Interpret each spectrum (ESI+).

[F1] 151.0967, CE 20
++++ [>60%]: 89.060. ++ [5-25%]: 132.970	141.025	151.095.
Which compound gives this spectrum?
Ion C6H15O4+, likely [M+H]+ of C6H14O4; structure open. Likely class: Organooxygen compounds. Confidence 0.90.
Candidates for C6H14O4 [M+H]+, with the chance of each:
  Triethylene glycol, OCCOCCOCCO (0.39)
  not listed (0.61)
Peak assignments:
  89.060 C4H9O2+ (C2H6O2 lost)
  151.095 C6H15O4+ precursor

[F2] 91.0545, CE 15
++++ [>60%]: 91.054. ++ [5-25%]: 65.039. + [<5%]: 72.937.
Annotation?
The ion is C7H7+. Confidence 0.98.
Peak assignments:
  65.039 C5H5+ (C2H2 lost)
  91.054 C7H7+ precursor

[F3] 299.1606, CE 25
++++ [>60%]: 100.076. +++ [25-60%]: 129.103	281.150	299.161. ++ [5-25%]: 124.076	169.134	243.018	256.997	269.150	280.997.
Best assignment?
Tentative composition C14H23N2O5+. Confidence 0.80.
Peak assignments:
  100.076 C5H10NO+
  124.076 C7H10NO+
  129.103 C6H13N2O+
  169.134 C9H17N2O+
  269.150 C13H21N2O4+ (CH2O lost)
  281.150 C14H21N2O4+ (H2O lost)
  299.161 C14H23N2O5+ precursor

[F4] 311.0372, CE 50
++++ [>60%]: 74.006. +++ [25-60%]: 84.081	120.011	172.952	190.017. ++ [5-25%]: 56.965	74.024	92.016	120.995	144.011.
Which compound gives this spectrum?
Ion C9H15N2O6S2+, likely [M+H]+ of C9H14N2O6S2; structure open. Likely class: Carboxylic acids and derivatives. Confidence 0.90.
Peak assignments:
  74.006 C2H4NS+
  74.024 C2H4NO2+
  84.081 C5H10N+
  92.016 C2H6NOS+
  120.011 C3H6NO2S+
  120.995 C3H5O3S+
  144.011 C5H6NO2S+
  190.017 C6H8NO4S+

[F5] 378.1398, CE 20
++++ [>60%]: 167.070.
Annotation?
Ion C15H24NO10+, likely [M+NH4]+ of C15H20O10; structure open. Likely class: Organooxygen compounds. Confidence 0.99.
Candidates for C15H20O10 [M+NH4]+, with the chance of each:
  3-Methoxy-4-hydroxyphenylglycol glucuronide, COc1cc(C(O)CO)ccc1OC1OC(C(=O)O)C(O)C(O)C1O (0.13)
  not listed (0.87)
Peak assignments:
  167.070 C9H11O3+

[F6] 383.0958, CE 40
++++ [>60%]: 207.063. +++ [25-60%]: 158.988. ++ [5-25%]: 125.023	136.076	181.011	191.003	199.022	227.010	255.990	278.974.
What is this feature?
Ion C15H20NaO10+, likely [M+Na]+ of C15H20O10; structure open. Likely class: Organooxygen compounds. Another ion of the same compound would help confirm this. Confidence 0.92.
Peak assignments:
  125.023 C6H5O3+
  181.011 C6H6NaO5+
  191.003 C2H7O10+
  199.022 C6H8NaO6+
  207.063 C9H12NaO4+

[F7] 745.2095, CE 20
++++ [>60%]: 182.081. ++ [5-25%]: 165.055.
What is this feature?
Best formula C23H38F2N4O21 as [M+H]+; not identified further.
Peak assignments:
  165.055 C9H9O3+
  182.081 C9H12NO3+

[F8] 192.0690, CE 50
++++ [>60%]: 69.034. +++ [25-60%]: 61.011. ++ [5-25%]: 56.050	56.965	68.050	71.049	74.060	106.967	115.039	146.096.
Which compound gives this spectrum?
The ion is C7H14NO3S+. Confidence 0.99.
Peak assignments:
  56.050 C3H6N+
  61.011 C2H5S+
  68.050 C4H6N+
  69.034 C4H5O+
  71.049 C4H7O+
  74.060 C3H8NO+
  115.039 C5H7O3+ (C2H7NS lost)

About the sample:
Source given for the study: Homo sapiens
Data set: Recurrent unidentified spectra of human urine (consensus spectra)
